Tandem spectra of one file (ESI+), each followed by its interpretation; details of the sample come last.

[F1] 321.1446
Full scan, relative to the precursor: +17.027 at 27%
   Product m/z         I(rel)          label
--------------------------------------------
       69.0701              7        C5H9+
       70.0652             11       C4H8N+
       84.0814             15      C5H10N+
       86.0969             15      C5H12N+
      116.0704             10    C5H10NO2+
      120.0808             14      C8H10N+
      130.0650             12       C9H8N+
      130.0868              7    C6H12NO2+
      140.0712             21    C7H10NO2+
      159.0918             35    C10H11N2+
      162.0553             17     C9H8NO2+
      164.0708              8    C9H10NO2+
      178.0858             11   C10H12NO2+
      188.0716             31   C11H10NO2+
      275.1024             53 C14H15N2O4+ (C2H6O lost)
      303.1340            100 C16H19N2O4+ (H2O lost)
      316.9315              8
      321.1453             16    precursor
Call: Ion C16H21N2O5+, likely [M+H]+ of C16H20N2O5; structure open. Retention time: 7.9 min. CE 30.

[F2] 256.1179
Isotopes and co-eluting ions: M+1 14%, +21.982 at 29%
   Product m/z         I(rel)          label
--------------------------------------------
       72.0806              5      C4H10N+
       80.0496              6       C5H6N+
       85.0649              9       C5H9O+
      103.9863              5
      125.0236              5      C6H5O3+
      134.0963             39      C9H12N+
      135.0806              8      C9H11O+
      152.1072             37     C9H14NO+
      163.0747             15 C10H11O2+ (C2H7NO3 lost)
      164.1070             10 C10H14NO+ (C2H4O4 lost)
      192.1017              9 C11H14NO2+ (CH2O2 + H2O lost)
      198.1126             77 C10H16NO3+ (C2H2O2 lost)
      210.1126             73 C11H16NO3+ (CH2O2 lost)
      238.1072             33 C12H16NO4+ (H2O lost)
      256.1182            100    precursor
Call: Ion C12H18NO5+, likely [M+H]+ of C12H17NO5; structure open. Retention time: 7.9 min. CE 30.

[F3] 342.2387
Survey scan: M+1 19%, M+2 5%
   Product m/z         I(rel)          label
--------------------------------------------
       70.0652             66       C4H8N+
       72.0806              2
       84.0814             15
       86.0969             22      C5H12N+
       98.0599              2      C5H8NO+
      130.0865              6
      132.1021              3    C6H14NO2+
      183.1494              9   C10H19N2O+
      211.1446             15  C11H19N2O2+
      213.1386              5
      229.1549            100  C11H21N2O3+
      342.2438             34
Call: C17H31N3O4, seen as [M+H]+. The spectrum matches diprotin A, C(=O)(O)C(NC(=O)C1CCCN1C(=O)C(N)C(C)CC)C(C)CC (MSI level 2). A positional isomer or stereoisomer could give the same spectrum. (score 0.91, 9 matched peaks). Retention time: 7.9 min. CE 30.

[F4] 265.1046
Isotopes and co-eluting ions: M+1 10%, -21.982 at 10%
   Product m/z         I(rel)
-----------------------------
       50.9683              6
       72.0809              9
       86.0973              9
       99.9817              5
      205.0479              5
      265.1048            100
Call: No annotation. Retention time: 7.9 min. CE 30.

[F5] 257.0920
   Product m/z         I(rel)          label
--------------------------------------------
       55.0543              3        C4H7+
       57.0702              3
       70.0651              3       C4H8N+
       84.0815              2
      169.0755              2 C11H9N2+ (C3H4O3 lost)
      210.0773              5
      211.0865             24 C13H11N2O+ (CH2O2 lost)
      229.0975             34 C13H13N2O2+ (CO lost)
      239.0813              4 C14H11N2O2+ (H2O lost)
      257.0922            100    precursor
Call: Ion C14H13N2O3+, likely [M+H]+ of C14H12N2O3; structure open. Retention time: 7.8 min. CE 30.

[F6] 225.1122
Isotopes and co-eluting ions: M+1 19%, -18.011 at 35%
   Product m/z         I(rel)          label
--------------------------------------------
       79.0546              3
       81.0339              3
       91.0545              5        C7H7+
      105.0698              5        C8H9+
      117.0703              3
      119.0856             23       C9H11+
      129.0697              4
      133.1012             11 C10H13+ (C2H4O4 lost)
      143.0852              7 C11H11+ (CH6O4 lost)
      147.0805             38 C10H11O+ (C2H6O3 lost)
      161.0961             85 C11H13O+ (CH2O2 + H2O lost)
      163.1125              7 C11H15O+ (CH2O3 lost)
      165.0916              6 C10H13O2+ (C2H4O2 lost)
      179.1067             24 C11H15O2+ (CH2O2 lost)
      189.0911            100 C12H13O2+ (2 H2O lost)
      207.1017             46 C12H15O3+ (H2O lost)
      209.8337              3
      225.1118             33    precursor
Call: The ion is C12H17O4+. Retention time: 7.8 min. CE 30.

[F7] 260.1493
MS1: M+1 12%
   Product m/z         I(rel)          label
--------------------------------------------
       75.0526             11
       79.0450             10
       84.0811             20
       86.0969             40
      115.9898             12
      120.0808             43
      129.1025             26
      130.0873             16
      147.0796             19     C10H11O+
      147.1128             26
      161.0962             69 C11H13O+ (CH9NO4 lost)
      179.1077             11 C11H15O2+ (CH7NO3 lost)
      189.0912             81 C12H13O2+ (H9NO3 lost)
      207.1010             84 C12H15O3+ (2 H2O + NH3 lost)
      225.1120            100 C12H17O4+ (H2O + NH3 lost)
Call: The ion is C12H22NO5+. Retention time: 7.9 min. CE 30.

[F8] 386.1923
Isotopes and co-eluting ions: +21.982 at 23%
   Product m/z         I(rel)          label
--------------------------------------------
       70.0652             27       C4H8N+
       72.0807             19      C4H10N+
       84.0813             13      C5H10N+
       86.0604              3
       86.0969            100      C5H12N+
       88.0398              4
       90.0553              4     C3H8NO2+
      110.0711              5      C5H8N3+
      116.0705             66    C5H10NO2+
      120.0806              5      C8H10N+
      129.1026              6    C6H13N2O+
      158.0446              4     C6H8NO4+
      173.1284              4   C8H17N2O2+
      183.1497              4
      201.1235              5   C9H17N2O3+
      208.9294              9
      243.1335             12  C11H19N2O4+
      271.1291             18  C12H19N2O5+
Call: Ion C17H28N3O7+, likely [M+H]+ of C17H27N3O7; structure open. Retention time: 7.9 min. CE 30.

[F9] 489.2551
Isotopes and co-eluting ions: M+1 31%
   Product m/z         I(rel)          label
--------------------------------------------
       70.0652             12       C4H8N+
       72.0807              8      C4H10N+
       84.0450              5      C4H6NO+
       84.0812              6      C5H10N+
       86.0968            100      C5H12N+
      102.0549              5     C4H8NO2+
      116.0706              5    C5H10NO2+
      120.0806              6      C8H10N+
      148.0604             15    C5H10NO4+
      183.1132              6   C9H15N2O2+
      197.1291              4  C10H17N2O2+
      201.1235             58   C9H17N2O3+
      229.1182             39  C10H17N2O4+
      243.1342              6  C11H19N2O4+
      261.1443             81  C11H21N2O5+
      297.1806             13  C15H25N2O4+
      342.2016             19  C16H28N3O5+
      489.2613             11    precursor
Call: Ion C21H37N4O9+, likely [M+H]+ of C21H36N4O9; structure open. Retention time: 7.8 min. CE 30.

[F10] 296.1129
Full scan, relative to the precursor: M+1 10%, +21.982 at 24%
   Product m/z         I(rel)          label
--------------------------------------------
       70.0652              5       C4H8N+
       85.0289             22      C4H5O2+
       86.0968              4
      120.0808            100      C8H10N+
      131.0340              4      C5H7O4+
      137.1076              3
      166.0866             60    C9H12NO2+
      181.0498             53      C9H9O4+
      186.0921              3
      211.0205              3
      214.1336              2
      250.1082             15 C13H16NO4+ (CH2O2 lost)
      296.1115              9    precursor
Call: Ion C14H18NO6+, likely [M+H]+ of C14H17NO6; structure open. Class: Carboxylic acids and derivatives. Retention time: 7.7 min. CE 30.
Chance of each structure for C14H17NO6 [M+H]+: O=C(CCC(O)C(=O)O)NC(Cc1ccccc1)C(=O)O (in silico): 20% | 2-[[(1R)-1-carboxy-2-phenylethyl]amino]pentanedioic acid, O=C(O)CCC(NC(Cc1ccccc1)C(=O)O)C(=O)O: 3% | none of these: 77%

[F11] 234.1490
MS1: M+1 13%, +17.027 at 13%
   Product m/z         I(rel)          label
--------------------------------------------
       59.0494              4       C3H7O+
      120.0808             10      C8H10N+
      137.0838              1
      146.0601              2 C9H8NO+ (C5H12O lost)
      147.0680              1
      148.0757             11 C9H10NO+ (C5H10O lost)
      150.0915              2 C9H12NO+ (C5H8O lost)
      164.1071              2 C10H14NO+ (C4H6O lost)
      176.1071             10 C11H14NO+ (C3H6O lost)
      188.0713              3
      188.1072              2 C12H14NO+ (C2H6O lost)
      190.1232              2 C12H16NO+ (C2H4O lost)
      192.1043              2
      192.1383             14 C12H18NO+ (C2H2O lost)
      201.1148              2   C13H15NO+•
      206.0814              6
      216.1385             15 C14H18NO+ (H2O lost)
      234.1489            100    precursor
Call: The ion is C14H20NO2+. Retention time: 7.8 min. CE 30.

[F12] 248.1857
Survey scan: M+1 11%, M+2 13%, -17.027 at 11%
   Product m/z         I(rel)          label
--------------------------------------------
       58.9959              5
      107.0854              5       C8H11+
      133.1015             11      C10H13+
      135.1168            100      C10H15+
      149.1315              6
      177.1273             15 C12H17O+ (H9NO3 lost)
      179.0945              9
      195.1003              6
      195.1382             44 C12H19O2+ (2 H2O + NH3 lost)
      209.0745             10
      213.1124              7
      213.1489             20 C12H21O3+ (H2O + NH3 lost)
Call: Ion C12H26NO4+, likely [M+NH4]+ of C12H22O4; structure open. Retention time: 7.8 min. CE 30.

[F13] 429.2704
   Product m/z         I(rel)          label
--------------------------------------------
       70.0652             84       C4H8N+
       72.0808             60      C4H10N+
       84.0813             39      C5H10N+
       86.0969            100      C5H12N+
      110.0710             12      C5H8N3+
      116.0706             75    C5H10NO2+
      120.0810             12      C8H10N+
      129.1023             21    C6H13N2O+
      130.0857             11    C6H12NO2+
      136.0759             14     C8H10NO+
      173.1289              7   C8H17N2O2+
      197.0385             15
      215.1388             36  C10H19N2O3+
      229.1546              8  C11H21N2O3+
      268.1120             12
      296.1079             18
      314.1155              9
      367.3180              9
Call: Ion C20H37N4O6+, likely [M+H]+ of C20H36N4O6; structure open. Retention time: 7.8 min. CE 30.

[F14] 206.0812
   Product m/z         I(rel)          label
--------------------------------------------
       73.0281              4
       86.0964              3
       87.0079              2
       98.0300              2
      116.0532              4
      118.0650              8 C8H8N+ (C3H4O3 lost)
      120.0808            100 C8H10N+ (C3H2O3 lost)
      126.1275              3
      144.8566              3
      146.0600             13 C9H8NO+ (C2H4O2 lost)
      147.0270              2
      160.0959              3
      188.0355              4
      188.0708             23 C11H10NO2+ (H2O lost)
      206.0820             18    precursor
Call: The ion is C11H12NO3+. Possibly formed in the source. Retention time: 7.9 min. CE 30.

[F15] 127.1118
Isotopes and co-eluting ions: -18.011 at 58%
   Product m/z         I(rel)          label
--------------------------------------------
       60.9340              8
       67.0544             26 C5H7+ (C3H8O lost)
       69.0700             98 C5H9+ (C3H6O lost)
       71.0491             18 C4H7O+ (C4H8 lost)
       81.0705             17 C6H9+ (C2H6O lost)
      109.1013            100 C8H13+ (H2O lost)
      121.9933             11
      127.1115             17    precursor
Call: Ion C8H15O+, likely [M+H]+ of C8H14O; structure open. Retention time: 7.8 min. CE 30.

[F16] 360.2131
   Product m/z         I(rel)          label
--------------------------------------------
       70.0652             85       C4H8N+
       72.0807             19      C4H10N+
       84.0813             38      C5H10N+
       86.0968             55      C5H12N+
      102.0550             13     C4H8NO2+
      116.0705             19    C5H10NO2+
      120.0806             20      C8H10N+
      170.1171             19    C9H16NO2+
      215.1393            100  C10H19N2O3+
      229.1002             16
      229.1547             25  C11H21N2O3+
      243.1336             43  C11H19N2O4+
      245.1280             18  C14H17N2O2+
      271.1446             12 C16H19N2O2+ (H11NO4 lost)
      272.1372             16 C12H20N2O5+•
      297.0767             14
      299.0912             14
      317.1489             21
Call: Ion C16H30N3O6+, likely [M+H]+ of C16H29N3O6; structure open. Retention time: 7.8 min. CE 30.

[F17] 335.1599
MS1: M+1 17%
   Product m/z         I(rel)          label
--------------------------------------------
       56.0495              4       C3H6N+
       70.0652             87       C4H8N+
       72.0806             13      C4H10N+
       84.0811             14      C5H10N+
       86.0968             15      C5H12N+
      104.0523              5
      104.1069             11     C5H14NO+
      110.8530              4
      112.0870             37
      120.0805              7      C8H10N+
      129.1022             11    C6H13N2O+
      130.0865              5    C6H12NO2+
      147.0442            100      C9H7O2+
      170.0435              4
      189.1232             45   C8H17N2O3+
      210.0342              4
      215.1392              5  C10H19N2O3+
      230.1171             10   C14H16NO2+
Call: Ion C17H23N2O5+, likely [M+H]+ of C17H22N2O5; structure open. Retention time: 7.8 min. CE 30.
Chance of each structure for C17H22N2O5 [M+H]+: CC(=O)NC(CCCCNC(=O)C=Cc1ccc(O)cc1)C(=O)O (in silico): 20% | none of these: 80%

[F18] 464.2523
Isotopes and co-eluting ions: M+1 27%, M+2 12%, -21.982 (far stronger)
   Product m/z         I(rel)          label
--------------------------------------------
       70.0652              3       C4H8N+
       72.0809              2      C4H10N+
       84.0448              1      C4H6NO+
       84.0813              2      C5H10N+
       86.0969              4      C5H12N+
      104.0526              1
      110.0712              1      C5H8N3+
      116.0581              1
      120.0808              1      C8H10N+
      129.1024              1    C6H13N2O+
      136.0759              1     C8H10NO+
      143.1177              1    C7H15N2O+
      316.1985              1
      464.2523            100    precursor
Call: Ion C25H35N3NaO4+, likely [M+Na]+ of C25H35N3O4; structure open. Class: Phenols. Another ion of the same compound would help confirm this. Retention time: 7.7 min. CE 30.

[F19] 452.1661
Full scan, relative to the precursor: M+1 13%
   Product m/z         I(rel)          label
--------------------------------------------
       70.0651             22       C4H8N+
       72.0807             22      C4H10N+
       84.0812             23      C5H10N+
       86.0969             44      C5H12N+
      110.0714             13      C5H8N3+
      120.0810             12      C8H10N+
      129.1026             18    C6H13N2O+
      136.0761              7     C8H10NO+
      162.0910              6    C10H12NO+
      212.1243              6   C6H18N3O5+
      217.0830             19   C8H13N2O5+
      231.1105              6
      239.1180             15   C15H15N2O+
      253.1339              7   C16H17N2O+
      311.1400             16  C18H19N2O3+
      312.1465             70 C18H20N2O3+•
      364.1501            100 C17H22N3O6+ (C3H4O3 lost)
      406.1600             53 C19H24N3O7+ (CH2O2 lost)
Call: Formula C20H25N3O9 ([M+H]+), rings plus double bonds: 10. No structure assigned. Retention time: 7.8 min. CE 30.

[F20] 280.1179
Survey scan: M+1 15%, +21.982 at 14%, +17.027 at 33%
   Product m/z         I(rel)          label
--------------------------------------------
       86.0969              9      C5H12N+
      145.0286             19      C9H5O2+
      177.0547            100     C10H9O3+
      280.1192              5    precursor
Call: The ion is C14H18NO5+. Retention time: 7.9 min. CE 30.

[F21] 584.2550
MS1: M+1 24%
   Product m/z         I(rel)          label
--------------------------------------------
       70.0652             34
       72.0808             18
       84.0812             15
       86.0972             26
      107.0492             12       C7H7O+
      110.0714             20
      116.0706              9
      120.0809             10
      129.1024             15
      136.0759             13
      137.0964             37      C9H13O+
      147.0804             15     C10H11O+
      161.0961             81     C11H13O+
      165.0911             94    C10H13O2+
      189.0917             12    C12H13O2+
      207.1012             93    C12H15O3+
      225.1122            100    C12H17O4+
      387.1659             66    C18H27O9+
Call: The ion is C24H42NO15+. Retention time: 7.9 min. CE 30.

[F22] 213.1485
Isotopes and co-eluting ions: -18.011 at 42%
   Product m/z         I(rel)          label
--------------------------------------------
       57.0703              3
       79.0546              4        C6H7+
       88.0760              2
       93.0703              5        C7H9+
      107.0857              4       C8H11+
      125.0599              4
      133.1010              8 C10H13+ (C2H8O3 lost)
      135.1169            100 C10H15+ (C2H6O3 lost)
      139.0756              3
      149.1326              6 C11H17+ (CH2O2 + H2O lost)
      159.1169              2
      177.1275             11 C12H17O+ (2 H2O lost)
      185.0721              3
      195.0919             12
      195.1383             15 C12H19O2+ (H2O lost)
      213.1491              3    precursor
Call: The ion is C12H21O3+. Retention time: 7.7 min. CE 30.

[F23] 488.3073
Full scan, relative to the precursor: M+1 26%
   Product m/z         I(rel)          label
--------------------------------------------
       70.0651             47       C4H8N+
       72.0808             73      C4H10N+
       84.0449             13      C4H6NO+
       84.0811             27      C5H10N+
       86.0969            100      C5H12N+
      102.0550             11     C4H8NO2+
      110.0717             13      C5H8N3+
      120.0808             10      C8H10N+
      129.1024             25    C6H13N2O+
      143.1183             30    C7H15N2O+
      171.1135             28   C8H15N2O2+
      185.1655              9   C10H21N2O+
      186.0872             12   C7H12N3O3+
      201.1226             13   C9H17N2O3+
      244.0933             17   C9H14N3O5+
      270.1812             58  C13H24N3O3+
      357.1772             13  C15H25N4O6+
      383.2647             14  C19H35N4O4+
Call: Ion C22H42N5O7+, likely [M+H]+ of C22H41N5O7; structure open. Class: Carboxylic acids and derivatives. Retention time: 7.8 min. CE 30.

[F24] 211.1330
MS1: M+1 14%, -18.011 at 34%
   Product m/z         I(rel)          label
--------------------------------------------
       69.0700             15        C5H9+
       81.0704              8        C6H9+
       91.0546             10        C7H7+
       93.0703             12        C7H9+
      105.0700             10        C8H9+
      107.0852              7       C8H11+
      109.0648              9       C7H9O+
      119.0855              6 C9H11+ (C3H8O3 lost)
      131.0857              7 C10H11+ (C2H8O3 lost)
      133.1012            100 C10H13+ (C2H6O3 lost)
      137.0597              9 C8H9O2+ (C4H10O lost)
      147.1167             24 C11H15+ (CH2O2 + H2O lost)
      151.1119             82 C10H15O+ (C2H4O2 lost)
      155.0704             24 C8H11O3+ (C4H8 lost)
      165.1276              8 C11H17O+ (CH2O2 lost)
      175.1121             15 C12H15O+ (2 H2O lost)
      193.1225             54 C12H17O2+ (H2O lost)
      211.1329             56    precursor
Call: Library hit: Jasmonic acid; C12H18O3; [M+H]+; CCC=CCC1C(=O)CCC1CC(=O)O. Retention time: 7.9 min. CE 30.

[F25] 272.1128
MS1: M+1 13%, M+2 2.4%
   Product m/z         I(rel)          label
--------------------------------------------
       70.0652              4
       86.0970              3
      113.0706              4
      141.0664              2
      177.0543             14 C10H9O3+ (C2H9NO3 lost)
      191.0703             35 C11H11O3+ (CH7NO3 lost)
      209.0578              3
      209.0810            100 C11H13O4+ (CH5NO2 lost)
      219.0653             49 C12H11O4+ (2 H2O + NH3 lost)
      219.0894              2
      237.0759             62 C12H13O5+ (H2O + NH3 lost)
      255.0863              3
      272.1162              3    precursor
Call: The ion is C12H18NO6+. Retention time: 7.9 min. CE 30.

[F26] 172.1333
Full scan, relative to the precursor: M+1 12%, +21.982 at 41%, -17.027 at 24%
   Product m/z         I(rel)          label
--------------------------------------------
       59.0495              7       C3H7O+
       59.9275              3
       67.0544             49        C5H7+
       71.0494              3
       81.0705              6 C6H9+ (C3H9NO2 lost)
       83.0861              5 C6H11+ (C3H7NO2 lost)
       89.9403              6
       95.0859              6 C7H11+ (C2H7NO2 lost)
      107.9506              6
      109.1012            100 C8H13+ (CH5NO2 lost)
      111.0800              5 C7H11O+ (C2H7NO lost)
      119.0855              9 C9H11+ (2 H2O + NH3 lost)
      125.9618              3
      130.9663             15
      137.0966              6 C9H13O+ (H2O + NH3 lost)
      148.9779             17
      155.1066             24 C9H15O2+ (NH3 lost)
Call: The ion is C9H18NO2+. Retention time: 7.9 min. CE 30.

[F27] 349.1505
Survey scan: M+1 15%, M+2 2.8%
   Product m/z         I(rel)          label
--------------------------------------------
       70.0652              3
       72.0808              4      C4H10N+
       84.0813              2
       86.0968              3
      114.0662            100     C4H8N3O+
      143.1180              3
      166.0614              3
      331.1388              2
      349.1478              5    precursor
Call: Best formula C16H20N4O5 as [M+H]+; not identified further. Retention time: 7.9 min. CE 30.

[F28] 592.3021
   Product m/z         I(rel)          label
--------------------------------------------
       70.0652             64       C4H8N+
       72.0808             50      C4H10N+
       84.0448             23      C4H6NO+
       84.0812             30      C5H10N+
       86.0968            100      C5H12N+
      102.0550             30     C4H8NO2+
      110.0712             16      C5H8N3+
      116.0704             17    C5H10NO2+
      120.0814             14      C8H10N+
      129.0659             14    C5H9N2O2+
      129.1024             27    C6H13N2O+
      183.1503             14
      187.1084             27   C8H15N2O3+
      199.1808             17   C11H23N2O+
      215.1389             15  C10H19N2O3+
      217.0825             26   C8H13N2O5+
      366.1340             13 C13H24N3O7S+
      592.3031             28    precursor
Call: Ion C25H46N5O9S+, likely [M+H]+ of C25H45N5O9S; structure open. Retention time: 7.9 min. CE 30.

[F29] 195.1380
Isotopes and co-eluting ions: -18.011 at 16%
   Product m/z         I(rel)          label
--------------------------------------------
       57.0702              3
       67.0543              2
       79.0546             10        C6H7+
       81.0706              3
       89.0601              3
       93.0703             11        C7H9+
       95.0858              3
      107.0857              6 C8H11+ (C4H8O2 lost)
      117.0336              3
      125.0600              4 C7H9O2+ (C5H10 lost)
      133.1012              8 C10H13+ (C2H6O2 lost)
      135.1169            100 C10H15+ (C2H4O2 lost)
      139.0754              3
      145.0285             23
      149.1330              6 C11H17+ (CH2O2 lost)
      177.0548             54
      177.1275              8 C12H17O+ (H2O lost)
      195.1386             11    precursor
Call: The ion is C12H19O2+. Retention time: 7.8 min. CE 30.

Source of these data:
Instrument: Thermo Q Exactive Orbitrap
Study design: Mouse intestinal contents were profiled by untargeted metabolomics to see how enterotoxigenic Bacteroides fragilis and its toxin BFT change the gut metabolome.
Run type: pooled QC
This injection: chromatography: Reversed phase; Thermo Hypersil GOLD aQ (100 x 2.1mm,1.9um); material: Feces
Study: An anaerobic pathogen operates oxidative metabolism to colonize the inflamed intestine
